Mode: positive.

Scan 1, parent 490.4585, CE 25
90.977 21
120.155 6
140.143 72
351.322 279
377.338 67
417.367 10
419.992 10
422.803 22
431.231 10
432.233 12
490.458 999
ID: Not annotated. tR 156 s.

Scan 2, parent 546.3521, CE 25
86.097 101 C5H12N+
104.107 899 C5H14NO+
146.982 114 C2H5NaO4P+
341.304 67
487.279 999 C23H45NaO7P+
546.349 324 C26H54NNaO7P+ (precursor)
ID: C26H54NO7P, seen as [M+Na]+: LPC 18:0. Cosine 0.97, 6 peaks. tR 156 s.

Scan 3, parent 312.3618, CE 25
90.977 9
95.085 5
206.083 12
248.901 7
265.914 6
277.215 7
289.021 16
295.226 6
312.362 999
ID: No annotation. tR 157 s.

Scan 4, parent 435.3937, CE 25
90.977 28
109.101 28
154.122 797 C9H16NO+
169.026 90
171.149 999 C9H19N2O+
418.366 34
435.395 58 C27H51N2O2+ (precursor)
ID: Ion formula C27H51N2O2+; adduct and structure open. tR 158 s.

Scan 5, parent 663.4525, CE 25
184.073 27
439.202 177 C26H32O4P+
465.234 72
495.265 999 C30H40O4P+
551.327 719 C34H48O4P+
595.192 25
607.390 449 C38H56O4P+
663.451 153 C42H64O4P+ (precursor)
ID: Putatively Tris(2,4-di-tert-butylphenyl)phosphate (C42H63O4P, [M+H]+): c1(OP(=O)(Oc2ccc(C(C)(C)C)cc2C(C)(C)C)Oc2ccc(C(C)(C)C)cc2C(C)(C)C)ccc(C(C)(C)C)cc1C(C)(C)C. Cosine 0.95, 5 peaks. tR 158 s.

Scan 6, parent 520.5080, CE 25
79.054 23
81.070 43 C6H9+
83.086 64 C6H11+
85.101 26
86.097 31
89.060 49
90.977 34
93.070 32
95.085 44 C7H11+
97.101 68 C7H13+
104.107 103
107.085 24
109.101 32
116.053 43
121.101 70 C9H13+
133.085 39
133.101 108 C10H13+
135.116 36
172.115 24
184.073 60
207.077 34
213.831 34
213.855 36
240.098 34
252.268 55 C17H34N+
256.262 48
264.268 661 C18H34N+
280.263 319 C18H34NO+
282.278 104
299.059 33
300.060 37
379.319 24
453.212 36
479.970 106
502.497 999 C34H64NO+
520.508 765 C34H66NO2+ (precursor)
ID: Head-group and chain ions give ceramide: Cer 18:1;O2/16:0, C34H67NO3, [M+H-H2O]+. Double-bond positions are not determined. tR 158 s.

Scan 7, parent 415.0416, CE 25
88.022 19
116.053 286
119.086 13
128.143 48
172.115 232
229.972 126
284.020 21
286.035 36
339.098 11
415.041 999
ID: No annotation. tR 159 s.

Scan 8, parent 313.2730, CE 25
81.070 72 C6H9+
83.086 70 C6H11+
85.102 86 C6H13+
87.026 14
90.977 33
91.055 9 C7H7+
95.086 146 C7H11+
96.922 9
97.101 61 C7H13+
103.076 11 C5H11O2+
109.102 79 C8H13+
111.117 18 C8H15+
123.117 51 C9H15+
133.101 10 C10H13+
135.117 9 C10H15+
137.132 18 C10H17+
141.127 18 C9H17O+
151.148 20 C11H19+
161.132 10 C12H17+
164.920 14
168.963 18
217.195 26 C16H25+
228.036 16
235.205 17 C16H27O+
239.236 31 C16H31O+
248.900 62
253.215 21 C16H29O2+
257.247 49 C16H33O2+
266.911 35
267.928 9
271.193 17
271.225 102
274.823 11
277.216 15
296.230 10
313.273 999 C19H37O3+ (precursor)
ID: Ion formula C19H37O3+; adduct and structure open. Possibly formed in the source. tR 160 s.

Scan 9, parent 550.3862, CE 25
86.097 49 C5H12N+
104.107 639 C5H14NO+
184.073 999 C5H15NO4P+
532.375 128 C28H55NO6P+
550.387 383 C28H57NO7P+ (precursor)
ID: lysophosphatidylcholine; LPC 20:1; C28H56NO7P; [M+H]+. Double-bond position and branching are not determined. tR 161 s.

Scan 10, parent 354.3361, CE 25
81.070 189 C6H9+
83.086 477 C6H11+
85.101 75 C6H13+
87.044 69 C4H7O2+
90.977 115
95.086 286 C7H11+
97.101 636 C7H13+
103.076 831 C5H11O2+
109.101 231 C8H13+
111.117 471 C8H15+
121.101 125 C9H13+
123.117 146 C9H15+
125.096 80 C8H13O+
125.132 173 C9H17+
133.101 65 C10H13+
135.117 120 C10H15+
137.132 113 C10H17+
139.112 70 C9H15O+
139.148 75 C10H19+
147.116 84 C11H15+
149.132 73 C11H17+
153.127 63 C10H17O+
155.143 69 C10H19O+
161.132 110 C12H17+
163.148 64 C12H19+
175.148 105 C13H19+
179.143 68 C12H19O+
189.163 84
193.158 79 C13H21O+
285.009 91
301.289 226 C22H37+
309.313 104
319.299 562 C22H39O+
336.326 224 C22H42NO+
337.308 165
354.335 999 C22H44NO2+ (precursor)
ID: Ion formula C22H44NO2+; adduct and structure open. tR 161 s.

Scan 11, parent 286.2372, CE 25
80.948 37
81.070 52 C6H9+
95.086 55 C7H11+
97.065 35
99.080 26
107.086 21
109.102 28
113.096 23
121.101 65 C9H13+
123.117 39
127.112 37
135.080 27
135.116 37
137.132 22
141.127 176 C9H17O+
149.131 23
150.013 23
155.143 96 C10H19O+
168.964 86
191.179 26
202.894 23
205.194 100
215.179 84 C16H23+
220.906 72
222.899 22
223.205 122 C15H27O+
226.179 51 C13H24NO2+
226.923 42
228.036 122
233.190 143 C16H25O+
238.917 23
240.910 48
244.164 23
251.200 999 C16H27O2+
268.263 32
269.211 798 C16H29O3+
ID: Likely formula C16H28O3 ([M+NH4]+, ion C16H32NO3+). tR 161 s.

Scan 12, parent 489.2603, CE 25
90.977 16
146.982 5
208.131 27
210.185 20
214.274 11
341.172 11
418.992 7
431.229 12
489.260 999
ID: Unknown. tR 162 s.

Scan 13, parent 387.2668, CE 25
75.044 22 C3H7O2+
76.022 17 C2H6NS+
81.070 31 C6H9+
83.086 38 C6H11+
84.045 20 C4H6NO+
85.101 13 C6H13+
87.027 23 C4H7S+
90.977 77
95.086 35 C7H11+
97.101 40 C7H13+
109.101 30 C8H13+
111.117 22 C8H15+
112.040 64 C5H6NO2+
116.016 21 C4H6NOS+
116.053 17 C5H10NS+
123.117 14 C9H15+
130.050 111 C5H8NO3+
131.070 11
144.011 20 C5H6NO2S+
161.097 12
162.022 76 C5H8NO3S+
216.830 14
226.252 204 C15H32N+
238.252 16
238.906 11
239.141 19
239.236 14
241.197 69
267.212 66
284.240 310 C17H34NS+
284.259 275 C17H34NO2+
341.263 15 C19H37N2OS+
344.978 12
369.318 16
370.240 260 C20H36NO3S+
387.267 999 C20H39N2O3S+ (precursor)
ID: Likely formula C20H38N2O3S ([M+H]+, ion C20H39N2O3S+). Class: Carboxylic acids and derivatives. tR 164 s.
Structure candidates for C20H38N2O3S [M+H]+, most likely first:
- CCCCCCCCCCCCCCC1NC(C(=O)NCC(=O)O)CS1 (in silico), p=0.19
- other, p=0.81

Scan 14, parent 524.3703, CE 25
86.097 49 C5H12N+
104.107 785 C5H14NO+
184.073 999 C5H15NO4P+
258.109 26
341.305 28
506.360 166 C26H53NO6P+
524.371 546 C26H55NO7P+ (precursor)
ID: Fragments are those of a lysophosphatidylcholine. Mass fits LPC 18:0, C26H54NO7P, as [M+H]+. The spectrum gives chain length, not branching or attachment site. tR 165 s.

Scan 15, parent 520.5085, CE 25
79.055 27
81.070 55 C6H9+
83.086 65 C6H11+
89.060 40
90.977 56
93.070 24
95.085 50 C7H11+
97.101 62 C7H13+
104.107 52
107.085 34
109.101 36
111.117 22
121.101 51 C9H13+
133.085 41
135.117 46 C10H15+
177.111 24
184.073 48
252.267 67
256.264 26
264.268 756 C18H34N+
265.251 28
267.956 43
280.263 326 C18H34NO+
282.279 102 C18H36NO+
299.059 27
300.062 31
373.211 102
435.183 22
477.229 52
502.498 999 C34H64NO+
520.508 741 C34H66NO2+ (precursor)
ID: Cer 18:1;O2/16:0, C34H67NO3, [M+H-H2O]+; ceramide by its class-specific fragments. tR 165 s.

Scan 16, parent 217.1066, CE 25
80.948 229
81.070 19
83.049 27
83.086 31 C6H11+
85.065 22
89.024 17
89.060 57 C4H9O2+
90.977 94
93.070 14
95.086 17
101.060 42 C5H9O2+
105.070 26
109.101 20
111.044 248 C6H7O2+
111.080 15
119.086 26
121.101 36 C9H13+
127.075 14
129.054 96 C6H9O3+
133.101 69
135.117 34
143.070 38 C7H11O3+
147.116 64
153.936 19
155.070 671 C8H11O3+
161.080 17
161.132 42
173.081 562 C8H13O4+
175.148 24
199.096 101 C10H15O4+
199.148 28
217.106 999 C10H17O5+ (precursor)
ID: Ion formula C10H17O5+; adduct and structure open. tR 167 s.

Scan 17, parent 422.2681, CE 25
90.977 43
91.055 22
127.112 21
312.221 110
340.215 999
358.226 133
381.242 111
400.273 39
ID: No confident match or formula. tR 167 s.

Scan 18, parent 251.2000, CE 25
79.055 54 C6H7+
80.948 31
81.070 89 C6H9+
85.065 36 C5H9O+
85.101 31 C6H13+
93.070 60 C7H9+
95.086 107 C7H11+
97.065 52 C6H9O+
99.081 48 C6H11O+
105.070 31 C8H9+
107.085 71 C8H11+
109.101 63 C8H13+
111.080 32 C7H11O+
113.096 80 C7H13O+
119.085 79 C9H11+
121.065 34 C8H9O+
121.101 115 C9H13+
123.117 34 C9H15+
127.112 67 C8H15O+
131.085 50 C10H11+
133.101 93 C10H13+
135.080 91 C9H11O+
135.117 77 C10H15+
141.127 42 C9H17O+
147.117 48 C11H15+
149.096 43 C10H13O+
149.132 46 C11H17+
153.091 31 C9H13O2+
159.117 54
161.132 31 C12H17+
167.142 44 C11H19O+
191.179 35 C14H23+
215.179 225 C16H23+
228.964 121
233.190 224 C16H25O+
251.200 999 C16H27O2+ (precursor)
ID: Ion formula C16H27O2+; adduct and structure open. tR 168 s.

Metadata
Organism: Homo sapiens
Acquired on: ABI Sciex 6600 TripleTOF
Genotype: circLARP2 knockout
Strain: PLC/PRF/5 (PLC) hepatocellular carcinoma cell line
Material: Cultured cells
This injection: chromatography: HILIC; ACQUITY UPLC BEH Amide (100 x 2.1mm,1.7um)
Title: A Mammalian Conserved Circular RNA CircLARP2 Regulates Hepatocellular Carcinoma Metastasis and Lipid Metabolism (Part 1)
